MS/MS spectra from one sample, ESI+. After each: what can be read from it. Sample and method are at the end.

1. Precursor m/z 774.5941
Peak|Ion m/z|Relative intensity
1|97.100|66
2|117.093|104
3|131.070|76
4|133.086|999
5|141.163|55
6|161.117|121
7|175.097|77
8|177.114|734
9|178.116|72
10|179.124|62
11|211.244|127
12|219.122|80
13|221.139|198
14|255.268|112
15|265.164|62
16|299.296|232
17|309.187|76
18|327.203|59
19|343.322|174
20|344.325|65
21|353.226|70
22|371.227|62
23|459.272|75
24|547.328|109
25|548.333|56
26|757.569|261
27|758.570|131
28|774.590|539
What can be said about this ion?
C39H84NO13+; most likely C39H80O13 as [M+NH4]+. No structure assigned. Likely class: Organooxygen compounds. Retention 9.7 min.
Peak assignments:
97.100 C7H13+
117.093 C6H13O2+
131.070 C6H11O3+
141.163 C10H21+
161.117 C8H17O3+
175.097 C8H15O4+
211.244 C15H31+
219.122 C10H19O5+
221.139 C10H21O5+
255.268 C17H35O+
265.164 C12H25O6+
299.296 C19H39O2+
327.203 C14H31O8+
343.322 C21H43O3+
353.226 C27H29+
371.227 C16H35O9+
547.328 C24H51O13+
548.333 C23H50NO13+
757.569 C39H81O13+ (NH3 lost)
758.570 C38H80NO13+ (CH4 lost)
774.590 C39H84NO13+ precursor
Possible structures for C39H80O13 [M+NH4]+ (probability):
CCCCCCCCCCCCCCCOCCOCCOCCOCCOCCOCCOCCOCCOCCOCCOCCOCCO 43%
none of these 57%

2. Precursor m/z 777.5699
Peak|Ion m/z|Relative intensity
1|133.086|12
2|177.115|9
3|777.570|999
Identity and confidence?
C40H82NaO12+; most likely C40H82O12 as [M+Na]+. No structure assigned. This ion alone may not settle the call. Retention 11.1 min.

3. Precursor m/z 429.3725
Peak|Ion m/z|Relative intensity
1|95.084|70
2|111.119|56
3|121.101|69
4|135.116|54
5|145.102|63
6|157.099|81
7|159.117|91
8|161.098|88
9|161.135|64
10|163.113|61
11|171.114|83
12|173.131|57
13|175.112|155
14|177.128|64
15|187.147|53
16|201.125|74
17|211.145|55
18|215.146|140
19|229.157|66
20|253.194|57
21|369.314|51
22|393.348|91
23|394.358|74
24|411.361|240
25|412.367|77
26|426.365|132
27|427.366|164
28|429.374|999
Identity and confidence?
Composition C29H49O2+; not identified further. Retention 11.3 min.
Peak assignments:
95.084 C7H11+
111.119 C8H15+
121.101 C9H13+
135.116 C10H15+
145.102 C11H13+
157.099 C12H13+
159.117 C12H15+
163.113 C11H15O+
173.131 C13H17+
175.112 C12H15O+
177.128 C12H17O+
187.147 C14H19+
229.157 C16H21O+
369.314 C26H41O+ (C3H8O lost)
393.348 C29H45+ (2 H2O lost)
411.361 C29H47O+ (H2O lost)
429.374 C29H49O2+ precursor

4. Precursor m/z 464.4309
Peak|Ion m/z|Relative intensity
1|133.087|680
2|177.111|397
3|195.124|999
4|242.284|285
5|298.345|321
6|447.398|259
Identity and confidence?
Composition C26H58NO5+; not identified further. Retention 11.3 min.
Peak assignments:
195.124 C8H19O5+
242.284 C16H36N+
298.345 C20H44N+ (C6H14O5 lost)

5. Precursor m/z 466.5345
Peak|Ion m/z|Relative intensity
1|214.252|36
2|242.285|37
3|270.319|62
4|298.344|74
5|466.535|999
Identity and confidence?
Composition C32H68N+; not identified further. Retention 11.4 min.
Peak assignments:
214.252 C14H32N+
242.285 C16H36N+
298.344 C20H44N+ (C12H24 lost)
466.535 C32H68N+ precursor

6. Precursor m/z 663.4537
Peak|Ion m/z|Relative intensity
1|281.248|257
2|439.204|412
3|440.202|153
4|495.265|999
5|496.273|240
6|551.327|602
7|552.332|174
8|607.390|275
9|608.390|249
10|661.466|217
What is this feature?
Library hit: Tris(2,4-di-tert-butylphenyl)phosphate; C42H63O4P; [M+H]+; CC(C)(C)c1ccc(OP(=O)(Oc2ccc(C(C)(C)C)cc2C(C)(C)C)Oc2ccc(C(C)(C)C)cc2C(C)(C)C)c(C(C)(C)C)c1. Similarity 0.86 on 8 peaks. Retention 13.4 min.
Peak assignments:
439.204 C26H32O4P+
495.265 C30H40O4P+ (C12H24 lost)
551.327 C34H48O4P+ (C8H16 lost)
607.390 C38H56O4P+ (C4H8 lost)

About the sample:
Species named by the depositors: Homo sapiens
Acquired on: maXis
Health: asthma
Material: child mattress dust
Data set: Mattress Dust
Accession: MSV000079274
